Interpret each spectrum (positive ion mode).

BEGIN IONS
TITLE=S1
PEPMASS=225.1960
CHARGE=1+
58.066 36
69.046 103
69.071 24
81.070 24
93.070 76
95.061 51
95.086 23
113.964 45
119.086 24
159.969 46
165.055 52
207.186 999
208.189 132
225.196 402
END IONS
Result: Likely formula C13H24N2O ([M+H]+, ion C13H25N2O+). Confidence 0.93. Elutes at 4.9 min.
Annotated peaks: 69.046 C3H5N2+; 93.070 C7H9+; 95.061 C5H7N2+; 207.186 C13H23N2+; 225.196 C13H25N2O+ (precursor)
Structure candidates for C13H24N2O [M+H]+, most likely first: 1-(1H-imidazol-2-yl)decan-1-ol, CCCCCCCCCC(O)c1ncc[nH]1, p=0.36; 1-(1H-imidazol-2-yl)decan-2-ol, CCCCCCCCC(O)Cc1ncc[nH]1, p=0.12; CCCCCCCCCC(O)c1cnc[nH]1 (in silico), p=0.04; something else, p=0.48

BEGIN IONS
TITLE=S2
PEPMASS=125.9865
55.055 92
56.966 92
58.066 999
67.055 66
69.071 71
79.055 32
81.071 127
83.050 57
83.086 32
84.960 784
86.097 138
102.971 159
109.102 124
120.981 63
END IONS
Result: Unknown. Elutes at 4.9 min.

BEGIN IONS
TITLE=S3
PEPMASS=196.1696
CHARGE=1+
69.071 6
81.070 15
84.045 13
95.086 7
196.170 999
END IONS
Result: Ion formula C12H22NO+; adduct and structure open. Confidence 1.00. Elutes at 4.8 min.
Annotated peaks: 69.071 C5H9+; 81.070 C6H9+; 84.045 C4H6NO+; 95.086 C7H11+; 196.170 C12H22NO+ (precursor)

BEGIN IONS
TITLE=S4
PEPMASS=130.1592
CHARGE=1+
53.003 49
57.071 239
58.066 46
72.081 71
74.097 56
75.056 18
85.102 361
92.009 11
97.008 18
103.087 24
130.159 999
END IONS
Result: Ion formula C8H20N+; adduct and structure open. Confidence 0.97. Elutes at 5.2 min.
Annotated peaks: 57.071 C4H9+; 58.066 C3H8N+; 72.081 C4H10N+; 74.097 C4H12N+; 85.102 C6H13+; 130.159 C8H20N+ (precursor)

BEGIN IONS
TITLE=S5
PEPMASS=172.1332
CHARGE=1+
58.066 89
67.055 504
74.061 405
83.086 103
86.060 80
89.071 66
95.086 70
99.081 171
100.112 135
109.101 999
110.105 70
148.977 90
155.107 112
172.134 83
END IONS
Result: Ion formula C9H18NO2+; adduct and structure open. Confidence 1.00. Elutes at 5.2 min.
Annotated peaks: 67.055 C5H7+; 83.086 C6H11+; 95.086 C7H11+; 99.081 C6H11O+; 109.101 C8H13+; 155.107 C9H15O2+; 172.134 C9H18NO2+ (precursor)

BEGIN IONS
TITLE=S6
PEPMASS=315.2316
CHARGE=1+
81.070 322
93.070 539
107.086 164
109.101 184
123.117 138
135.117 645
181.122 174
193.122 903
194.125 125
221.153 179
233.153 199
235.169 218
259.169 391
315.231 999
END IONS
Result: Likely formula C21H30O2 ([M+H]+, ion C21H31O2+). Confidence 0.95. Elutes at 4.8 min.
Annotated peaks: 81.070 C6H9+; 93.070 C7H9+; 107.086 C8H11+; 109.101 C8H13+; 123.117 C9H15+; 135.117 C10H15+; 181.122 C11H17O2+; 193.122 C12H17O2+; 221.153 C14H21O2+; 233.153 C15H21O2+; 235.169 C15H23O2+; 259.169 C17H23O2+; 315.231 C21H31O2+ (precursor)
Structure candidates for C21H30O2 [M+H]+, most likely first: delta9-Tetrahydrocannabinol, CCCCCc1cc(O)c2c(c1)OC(C)(C)C1CCC(C)=CC21, p=0.21; Cannabidiol, C=C(C)C1CCC(C)=CC1c1c(O)cc(CCCCC)cc1O, p=0.19; Isotetrahydrocannabinol, C=C(C)C1CCC2(C)CC1c1c(O)cc(CCCCC)cc1O2, p=0.04; C=C(C)C1CCC=C(C)C1c1c(O)cc(CCCCC)cc1O, p=0.04; CC=CC1CCC(C)=CC1c1c(O)cc(CCCCC)cc1O, p=0.04; something else, p=0.48

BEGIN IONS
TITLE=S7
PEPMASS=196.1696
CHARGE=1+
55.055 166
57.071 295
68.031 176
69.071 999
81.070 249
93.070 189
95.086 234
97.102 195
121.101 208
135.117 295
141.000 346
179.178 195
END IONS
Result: Ion formula C12H22NO+; adduct and structure open. Confidence 0.95. Elutes at 5.3 min.
Annotated peaks: 55.055 C4H7+; 57.071 C4H9+; 69.071 C5H9+; 81.070 C6H9+; 93.070 C7H9+; 95.086 C7H11+; 97.102 C7H13+; 121.101 C9H13+; 135.117 C10H15+

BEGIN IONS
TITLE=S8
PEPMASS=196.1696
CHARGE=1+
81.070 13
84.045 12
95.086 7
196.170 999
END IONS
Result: Ion formula C12H22NO+; adduct and structure open. Confidence 1.00. Elutes at 4.9 min.
Annotated peaks: 81.070 C6H9+; 84.045 C4H6NO+; 95.086 C7H11+; 196.170 C12H22NO+ (precursor)

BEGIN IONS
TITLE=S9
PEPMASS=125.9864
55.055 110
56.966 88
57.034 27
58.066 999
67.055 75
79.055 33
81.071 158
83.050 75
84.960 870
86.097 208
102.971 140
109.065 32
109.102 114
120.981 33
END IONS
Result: Not annotated. Elutes at 4.7 min.

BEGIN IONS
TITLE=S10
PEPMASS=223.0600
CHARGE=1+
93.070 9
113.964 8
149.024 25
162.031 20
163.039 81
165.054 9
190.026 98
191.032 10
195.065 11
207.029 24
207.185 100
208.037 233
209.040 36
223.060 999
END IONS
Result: Neutral formula C11H10O5 ([M+H]+); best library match Isofraxidin, SMILES COc1cc2ccc(=O)oc2c(OC)c1O. Alternative with the same formula: Fraxidin (COc1cc2ccc(=O)oc2c(O)c1OC). Elutes at 5.2 min.
Annotated peaks: 163.039 C9H7O3+; 190.026 C10H6O4+•; 195.065 C10H11O4+; 207.029 C10H7O5+; 208.037 C10H8O5+•; 223.060 C11H11O5+ (precursor)

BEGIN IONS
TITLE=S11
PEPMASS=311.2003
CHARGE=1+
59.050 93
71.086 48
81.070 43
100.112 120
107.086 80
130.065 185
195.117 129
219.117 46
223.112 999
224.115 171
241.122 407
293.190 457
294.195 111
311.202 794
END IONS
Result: Cannabinol, CCCCCc1cc(O)c2c(c1)OC(C)(C)c1ccc(C)cc1-2 or a close isomer (C21H26O2, [M+H]+). Confidence 0.95. Elutes at 5.2 min.
Annotated peaks: 59.050 C3H7O+; 71.086 C5H11+; 81.070 C6H9+; 107.086 C8H11+; 195.117 C15H15+; 223.112 C16H15O+; 241.122 C16H17O2+; 293.190 C21H25O+; 311.202 C21H27O2+ (precursor)
Structure candidates for C21H26O2 [M+H]+, most likely first: Cannabinol, CCCCCc1cc(O)c2c(c1)OC(C)(C)c1ccc(C)cc1-2, p=0.35; Cannabinodiol, C=C(C)c1ccc(C)cc1-c1c(O)cc(CCCCC)cc1O, p=0.05; 6,6,10-trimethyl-3-pentylbenzo[c]chromen-1-ol, CCCCCc1cc(O)c2c(c1)OC(C)(C)c1cccc(C)c1-2, p=0.04; something else, p=0.56

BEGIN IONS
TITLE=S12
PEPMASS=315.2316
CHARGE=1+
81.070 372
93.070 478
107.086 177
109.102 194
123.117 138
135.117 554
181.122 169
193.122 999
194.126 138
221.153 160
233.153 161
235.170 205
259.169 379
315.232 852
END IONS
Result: Likely formula C21H30O2 ([M+H]+, ion C21H31O2+). Confidence 0.95. Elutes at 4.8 min.
Annotated peaks: 81.070 C6H9+; 93.070 C7H9+; 107.086 C8H11+; 109.102 C8H13+; 123.117 C9H15+; 135.117 C10H15+; 181.122 C11H17O2+; 193.122 C12H17O2+; 221.153 C14H21O2+; 233.153 C15H21O2+; 235.170 C15H23O2+; 259.169 C17H23O2+; 315.232 C21H31O2+ (precursor)
Structure candidates for C21H30O2 [M+H]+, most likely first: delta9-Tetrahydrocannabinol, CCCCCc1cc(O)c2c(c1)OC(C)(C)C1CCC(C)=CC21, p=0.21; Cannabidiol, C=C(C)C1CCC(C)=CC1c1c(O)cc(CCCCC)cc1O, p=0.19; Isotetrahydrocannabinol, C=C(C)C1CCC2(C)CC1c1c(O)cc(CCCCC)cc1O2, p=0.04; C=C(C)C1CCC=C(C)C1c1c(O)cc(CCCCC)cc1O, p=0.04; CC=CC1CCC(C)=CC1c1c(O)cc(CCCCC)cc1O, p=0.04; something else, p=0.48

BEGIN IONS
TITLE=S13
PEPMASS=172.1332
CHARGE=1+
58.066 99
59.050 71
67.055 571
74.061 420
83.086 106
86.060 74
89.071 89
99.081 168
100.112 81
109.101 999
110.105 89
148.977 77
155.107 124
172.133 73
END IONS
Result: Ion formula C9H18NO2+; adduct and structure open. Confidence 1.00. Elutes at 4.9 min.
Annotated peaks: 59.050 C3H7O+; 67.055 C5H7+; 83.086 C6H11+; 99.081 C6H11O+; 109.101 C8H13+; 155.107 C9H15O2+; 172.133 C9H18NO2+ (precursor)

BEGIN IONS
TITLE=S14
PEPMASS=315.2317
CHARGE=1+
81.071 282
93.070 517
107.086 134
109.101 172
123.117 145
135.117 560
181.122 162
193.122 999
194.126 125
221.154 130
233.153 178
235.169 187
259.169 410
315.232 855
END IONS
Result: Likely formula C21H30O2 ([M+H]+, ion C21H31O2+). Confidence 0.95. Elutes at 5.0 min.
Annotated peaks: 81.071 C6H9+; 93.070 C7H9+; 107.086 C8H11+; 109.101 C8H13+; 123.117 C9H15+; 135.117 C10H15+; 181.122 C11H17O2+; 193.122 C12H17O2+; 221.154 C14H21O2+; 233.153 C15H21O2+; 235.169 C15H23O2+; 259.169 C17H23O2+; 315.232 C21H31O2+ (precursor)
Structure candidates for C21H30O2 [M+H]+, most likely first: delta9-Tetrahydrocannabinol, CCCCCc1cc(O)c2c(c1)OC(C)(C)C1CCC(C)=CC21, p=0.21; Cannabidiol, C=C(C)C1CCC(C)=CC1c1c(O)cc(CCCCC)cc1O, p=0.19; Isotetrahydrocannabinol, C=C(C)C1CCC2(C)CC1c1c(O)cc(CCCCC)cc1O2, p=0.04; C=C(C)C1CCC=C(C)C1c1c(O)cc(CCCCC)cc1O, p=0.04; CC=CC1CCC(C)=CC1c1c(O)cc(CCCCC)cc1O, p=0.04; something else, p=0.48

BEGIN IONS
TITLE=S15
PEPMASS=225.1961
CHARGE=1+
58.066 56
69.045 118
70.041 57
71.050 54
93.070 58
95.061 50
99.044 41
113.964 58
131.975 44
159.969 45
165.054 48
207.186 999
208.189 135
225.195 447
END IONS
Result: Likely formula C13H24N2O ([M+H]+, ion C13H25N2O+). Confidence 0.92. Elutes at 5.1 min.
Annotated peaks: 58.066 C3H8N+; 69.045 C3H5N2+; 71.050 C4H7O+; 93.070 C7H9+; 95.061 C5H7N2+; 207.186 C13H23N2+; 225.195 C13H25N2O+ (precursor)
Structure candidates for C13H24N2O [M+H]+, most likely first: 1-(1H-imidazol-2-yl)decan-1-ol, CCCCCCCCCC(O)c1ncc[nH]1, p=0.36; 1-(1H-imidazol-2-yl)decan-2-ol, CCCCCCCCC(O)Cc1ncc[nH]1, p=0.12; CCCCCCCCCC(O)c1cnc[nH]1 (in silico), p=0.04; something else, p=0.48

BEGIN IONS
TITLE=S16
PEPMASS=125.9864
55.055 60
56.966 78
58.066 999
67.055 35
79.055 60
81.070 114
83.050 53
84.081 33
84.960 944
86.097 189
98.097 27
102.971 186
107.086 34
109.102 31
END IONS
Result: Unassigned. Elutes at 5.1 min.

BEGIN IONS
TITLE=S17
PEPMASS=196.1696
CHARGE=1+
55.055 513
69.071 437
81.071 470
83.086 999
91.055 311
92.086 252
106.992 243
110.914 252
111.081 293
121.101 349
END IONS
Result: Ion formula C12H22NO+; adduct and structure open. Confidence 0.93. Elutes at 4.9 min.
Annotated peaks: 55.055 C4H7+; 69.071 C5H9+; 81.071 C6H9+; 83.086 C6H11+; 91.055 C7H7+; 111.081 C7H11O+; 121.101 C9H13+

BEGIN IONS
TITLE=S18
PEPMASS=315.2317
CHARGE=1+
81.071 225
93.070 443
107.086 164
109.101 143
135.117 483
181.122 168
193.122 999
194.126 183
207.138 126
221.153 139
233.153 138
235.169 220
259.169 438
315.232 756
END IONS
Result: Likely formula C21H30O2 ([M+H]+, ion C21H31O2+). Confidence 0.95. Elutes at 5.1 min.
Annotated peaks: 81.071 C6H9+; 93.070 C7H9+; 107.086 C8H11+; 109.101 C8H13+; 135.117 C10H15+; 181.122 C11H17O2+; 193.122 C12H17O2+; 207.138 C13H19O2+; 221.153 C14H21O2+; 233.153 C15H21O2+; 235.169 C15H23O2+; 259.169 C17H23O2+; 315.232 C21H31O2+ (precursor)
Structure candidates for C21H30O2 [M+H]+, most likely first: delta9-Tetrahydrocannabinol, CCCCCc1cc(O)c2c(c1)OC(C)(C)C1CCC(C)=CC21, p=0.21; Cannabidiol, C=C(C)C1CCC(C)=CC1c1c(O)cc(CCCCC)cc1O, p=0.19; Isotetrahydrocannabinol, C=C(C)C1CCC2(C)CC1c1c(O)cc(CCCCC)cc1O2, p=0.04; C=C(C)C1CCC=C(C)C1c1c(O)cc(CCCCC)cc1O, p=0.04; CC=CC1CCC(C)=CC1c1c(O)cc(CCCCC)cc1O, p=0.04; something else, p=0.48

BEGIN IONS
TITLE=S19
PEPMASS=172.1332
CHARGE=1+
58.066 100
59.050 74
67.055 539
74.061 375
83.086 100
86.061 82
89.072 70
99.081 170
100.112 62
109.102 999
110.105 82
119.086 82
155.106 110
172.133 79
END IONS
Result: Ion formula C9H18NO2+; adduct and structure open. Confidence 1.00. Elutes at 4.7 min.
Annotated peaks: 59.050 C3H7O+; 67.055 C5H7+; 83.086 C6H11+; 99.081 C6H11O+; 109.102 C8H13+; 119.086 C9H11+; 155.106 C9H15O2+; 172.133 C9H18NO2+ (precursor)

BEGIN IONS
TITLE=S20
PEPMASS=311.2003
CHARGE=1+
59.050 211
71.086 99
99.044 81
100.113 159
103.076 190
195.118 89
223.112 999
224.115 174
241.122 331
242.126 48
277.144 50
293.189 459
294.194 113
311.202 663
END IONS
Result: Cannabinol, CCCCCc1cc(O)c2c(c1)OC(C)(C)c1ccc(C)cc1-2 or a close isomer (C21H26O2, [M+H]+). Likely class: Benzopyrans. Confidence 0.95. Elutes at 5.0 min.
Annotated peaks: 71.086 C5H11+; 99.044 C5H7O2+; 103.076 C5H11O2+; 195.118 C15H15+; 223.112 C16H15O+; 241.122 C16H17O2+; 293.189 C21H25O+; 311.202 C21H27O2+ (precursor)
Structure candidates for C21H26O2 [M+H]+, most likely first: Cannabinol, CCCCCc1cc(O)c2c(c1)OC(C)(C)c1ccc(C)cc1-2, p=0.35; Cannabinodiol, C=C(C)c1ccc(C)cc1-c1c(O)cc(CCCCC)cc1O, p=0.05; 6,6,10-trimethyl-3-pentylbenzo[c]chromen-1-ol, CCCCCc1cc(O)c2c(c1)OC(C)(C)c1cccc(C)c1-2, p=0.04; something else, p=0.56

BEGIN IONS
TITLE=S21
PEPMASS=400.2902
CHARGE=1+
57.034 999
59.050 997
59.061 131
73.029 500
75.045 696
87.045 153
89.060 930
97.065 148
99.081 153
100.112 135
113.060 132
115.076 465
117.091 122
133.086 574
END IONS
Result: Likely formula C18H38O8 ([M+NH4]+, ion C18H42NO8+). Likely class: Organooxygen compounds. Confidence 0.97. Elutes at 5.1 min.
Annotated peaks: 57.034 C3H5O+; 59.050 C3H7O+; 73.029 C3H5O2+; 75.045 C3H7O2+; 87.045 C4H7O2+; 89.060 C4H9O2+; 97.065 C6H9O+; 99.081 C6H11O+; 113.060 C6H9O2+; 115.076 C6H11O2+; 117.091 C6H13O2+; 133.086 C6H13O3+

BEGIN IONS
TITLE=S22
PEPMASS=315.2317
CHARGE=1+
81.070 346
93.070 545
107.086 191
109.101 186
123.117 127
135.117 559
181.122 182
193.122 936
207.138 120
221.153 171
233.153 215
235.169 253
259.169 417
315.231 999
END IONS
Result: Likely formula C21H30O2 ([M+H]+, ion C21H31O2+). Confidence 0.95. Elutes at 5.2 min.
Annotated peaks: 81.070 C6H9+; 93.070 C7H9+; 107.086 C8H11+; 109.101 C8H13+; 123.117 C9H15+; 135.117 C10H15+; 181.122 C11H17O2+; 193.122 C12H17O2+; 207.138 C13H19O2+; 221.153 C14H21O2+; 233.153 C15H21O2+; 235.169 C15H23O2+; 259.169 C17H23O2+; 315.231 C21H31O2+ (precursor)
Structure candidates for C21H30O2 [M+H]+, most likely first: delta9-Tetrahydrocannabinol, CCCCCc1cc(O)c2c(c1)OC(C)(C)C1CCC(C)=CC21, p=0.21; Cannabidiol, C=C(C)C1CCC(C)=CC1c1c(O)cc(CCCCC)cc1O, p=0.19; Isotetrahydrocannabinol, C=C(C)C1CCC2(C)CC1c1c(O)cc(CCCCC)cc1O2, p=0.04; C=C(C)C1CCC=C(C)C1c1c(O)cc(CCCCC)cc1O, p=0.04; CC=CC1CCC(C)=CC1c1c(O)cc(CCCCC)cc1O, p=0.04; something else, p=0.48

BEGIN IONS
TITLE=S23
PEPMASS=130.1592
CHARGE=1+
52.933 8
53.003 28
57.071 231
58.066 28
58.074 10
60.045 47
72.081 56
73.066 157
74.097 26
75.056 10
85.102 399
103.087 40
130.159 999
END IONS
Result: Ion formula C8H20N+; adduct and structure open. Likely class: Organonitrogen compounds. Confidence 0.97. Elutes at 4.8 min.
Annotated peaks: 57.071 C4H9+; 58.066 C3H8N+; 72.081 C4H10N+; 74.097 C4H12N+; 85.102 C6H13+; 130.159 C8H20N+ (precursor)

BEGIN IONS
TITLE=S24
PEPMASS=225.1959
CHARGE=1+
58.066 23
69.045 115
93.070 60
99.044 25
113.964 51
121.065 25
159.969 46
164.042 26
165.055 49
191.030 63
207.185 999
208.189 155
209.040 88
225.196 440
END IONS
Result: Likely formula C13H24N2O ([M+H]+, ion C13H25N2O+). Confidence 0.92. Elutes at 4.7 min.
Annotated peaks: 69.045 C3H5N2+; 93.070 C7H9+; 207.185 C13H23N2+; 225.196 C13H25N2O+ (precursor)
Structure candidates for C13H24N2O [M+H]+, most likely first: 1-(1H-imidazol-2-yl)decan-1-ol, CCCCCCCCCC(O)c1ncc[nH]1, p=0.36; 1-(1H-imidazol-2-yl)decan-2-ol, CCCCCCCCC(O)Cc1ncc[nH]1, p=0.12; CCCCCCCCCC(O)c1cnc[nH]1 (in silico), p=0.04; something else, p=0.48

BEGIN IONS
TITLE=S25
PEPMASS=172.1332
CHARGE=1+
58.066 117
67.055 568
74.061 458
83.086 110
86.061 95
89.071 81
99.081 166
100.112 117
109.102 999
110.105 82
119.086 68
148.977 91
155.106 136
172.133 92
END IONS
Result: Ion formula C9H18NO2+; adduct and structure open. Confidence 1.00. Elutes at 5.0 min.
Annotated peaks: 67.055 C5H7+; 83.086 C6H11+; 99.081 C6H11O+; 109.102 C8H13+; 119.086 C9H11+; 155.106 C9H15O2+; 172.133 C9H18NO2+ (precursor)

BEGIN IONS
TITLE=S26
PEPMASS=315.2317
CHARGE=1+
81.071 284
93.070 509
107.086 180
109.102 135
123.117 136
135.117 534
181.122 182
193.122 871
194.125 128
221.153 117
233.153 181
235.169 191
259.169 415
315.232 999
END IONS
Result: Likely formula C21H30O2 ([M+H]+, ion C21H31O2+). Confidence 0.95. Elutes at 5.1 min.
Annotated peaks: 81.071 C6H9+; 93.070 C7H9+; 107.086 C8H11+; 109.102 C8H13+; 123.117 C9H15+; 135.117 C10H15+; 181.122 C11H17O2+; 193.122 C12H17O2+; 221.153 C14H21O2+; 233.153 C15H21O2+; 235.169 C15H23O2+; 259.169 C17H23O2+; 315.232 C21H31O2+ (precursor)
Structure candidates for C21H30O2 [M+H]+, most likely first: delta9-Tetrahydrocannabinol, CCCCCc1cc(O)c2c(c1)OC(C)(C)C1CCC(C)=CC21, p=0.21; Cannabidiol, C=C(C)C1CCC(C)=CC1c1c(O)cc(CCCCC)cc1O, p=0.19; Isotetrahydrocannabinol, C=C(C)C1CCC2(C)CC1c1c(O)cc(CCCCC)cc1O2, p=0.04; C=C(C)C1CCC=C(C)C1c1c(O)cc(CCCCC)cc1O, p=0.04; CC=CC1CCC(C)=CC1c1c(O)cc(CCCCC)cc1O, p=0.04; something else, p=0.48

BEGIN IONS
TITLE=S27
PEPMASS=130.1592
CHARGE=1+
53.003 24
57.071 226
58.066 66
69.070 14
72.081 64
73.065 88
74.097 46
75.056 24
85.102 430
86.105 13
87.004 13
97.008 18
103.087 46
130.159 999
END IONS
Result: Ion formula C8H20N+; adduct and structure open. Confidence 0.97. Elutes at 4.7 min.
Annotated peaks: 57.071 C4H9+; 58.066 C3H8N+; 72.081 C4H10N+; 74.097 C4H12N+; 85.102 C6H13+; 130.159 C8H20N+ (precursor)

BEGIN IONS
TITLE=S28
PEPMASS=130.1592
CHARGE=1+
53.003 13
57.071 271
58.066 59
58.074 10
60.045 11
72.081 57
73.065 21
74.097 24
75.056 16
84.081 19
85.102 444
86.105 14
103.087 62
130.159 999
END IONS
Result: Ion formula C8H20N+; adduct and structure open. Likely class: Organonitrogen compounds. Confidence 0.97. Elutes at 5.0 min.
Annotated peaks: 57.071 C4H9+; 58.066 C3H8N+; 72.081 C4H10N+; 74.097 C4H12N+; 85.102 C6H13+; 130.159 C8H20N+ (precursor)

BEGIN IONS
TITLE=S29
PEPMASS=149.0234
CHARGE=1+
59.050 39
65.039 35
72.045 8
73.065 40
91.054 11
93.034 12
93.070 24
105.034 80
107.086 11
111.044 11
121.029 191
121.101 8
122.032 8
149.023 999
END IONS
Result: Ion formula C8H5O3+; adduct and structure open. May be an in-source fragment. Confidence 1.00. Elutes at 4.7 min.
Annotated peaks: 65.039 C5H5+; 93.034 C6H5O+; 105.034 C7H5O+; 121.029 C7H5O2+; 149.023 C8H5O3+ (precursor)

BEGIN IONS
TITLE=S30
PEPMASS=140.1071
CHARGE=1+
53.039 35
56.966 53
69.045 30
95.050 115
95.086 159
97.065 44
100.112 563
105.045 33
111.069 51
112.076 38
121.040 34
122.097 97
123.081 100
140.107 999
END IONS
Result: Ion formula C8H14NO+; adduct and structure open. Confidence 0.95. Elutes at 4.9 min.
Annotated peaks: 53.039 C4H5+; 95.050 C6H7O+; 95.086 C7H11+; 97.065 C6H9O+; 112.076 C6H10NO+; 122.097 C8H12N+; 123.081 C8H11O+; 140.107 C8H14NO+ (precursor)

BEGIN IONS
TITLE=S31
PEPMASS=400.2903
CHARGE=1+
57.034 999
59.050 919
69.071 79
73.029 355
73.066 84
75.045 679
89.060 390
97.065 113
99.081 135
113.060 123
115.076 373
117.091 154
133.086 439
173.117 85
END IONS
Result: Likely formula C18H38O8 ([M+NH4]+, ion C18H42NO8+). Likely class: Organooxygen compounds. Confidence 0.98. Elutes at 5.2 min.
Annotated peaks: 57.034 C3H5O+; 59.050 C3H7O+; 69.071 C5H9+; 73.029 C3H5O2+; 73.066 C4H9O+; 75.045 C3H7O2+; 89.060 C4H9O2+; 97.065 C6H9O+; 99.081 C6H11O+; 113.060 C6H9O2+; 115.076 C6H11O2+; 117.091 C6H13O2+; 133.086 C6H13O3+; 173.117 C9H17O3+

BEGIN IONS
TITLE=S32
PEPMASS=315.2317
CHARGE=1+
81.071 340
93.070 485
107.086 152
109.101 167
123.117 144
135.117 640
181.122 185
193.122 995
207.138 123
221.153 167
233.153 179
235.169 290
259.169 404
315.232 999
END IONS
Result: Likely formula C21H30O2 ([M+H]+, ion C21H31O2+). Confidence 0.95. Elutes at 4.9 min.
Annotated peaks: 81.071 C6H9+; 93.070 C7H9+; 107.086 C8H11+; 109.101 C8H13+; 123.117 C9H15+; 135.117 C10H15+; 181.122 C11H17O2+; 193.122 C12H17O2+; 207.138 C13H19O2+; 221.153 C14H21O2+; 233.153 C15H21O2+; 235.169 C15H23O2+; 259.169 C17H23O2+; 315.232 C21H31O2+ (precursor)
Structure candidates for C21H30O2 [M+H]+, most likely first: delta9-Tetrahydrocannabinol, CCCCCc1cc(O)c2c(c1)OC(C)(C)C1CCC(C)=CC21, p=0.21; Cannabidiol, C=C(C)C1CCC(C)=CC1c1c(O)cc(CCCCC)cc1O, p=0.19; Isotetrahydrocannabinol, C=C(C)C1CCC2(C)CC1c1c(O)cc(CCCCC)cc1O2, p=0.04; C=C(C)C1CCC=C(C)C1c1c(O)cc(CCCCC)cc1O, p=0.04; CC=CC1CCC(C)=CC1c1c(O)cc(CCCCC)cc1O, p=0.04; something else, p=0.48

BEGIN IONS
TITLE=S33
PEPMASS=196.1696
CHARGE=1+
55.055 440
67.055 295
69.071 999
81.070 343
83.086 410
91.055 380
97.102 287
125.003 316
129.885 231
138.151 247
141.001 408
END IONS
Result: Ion formula C12H22NO+; adduct and structure open. Confidence 0.99. Elutes at 4.8 min.
Annotated peaks: 55.055 C4H7+; 67.055 C5H7+; 69.071 C5H9+; 81.070 C6H9+; 83.086 C6H11+; 91.055 C7H7+; 97.102 C7H13+

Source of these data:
Source given for the study: Water
Study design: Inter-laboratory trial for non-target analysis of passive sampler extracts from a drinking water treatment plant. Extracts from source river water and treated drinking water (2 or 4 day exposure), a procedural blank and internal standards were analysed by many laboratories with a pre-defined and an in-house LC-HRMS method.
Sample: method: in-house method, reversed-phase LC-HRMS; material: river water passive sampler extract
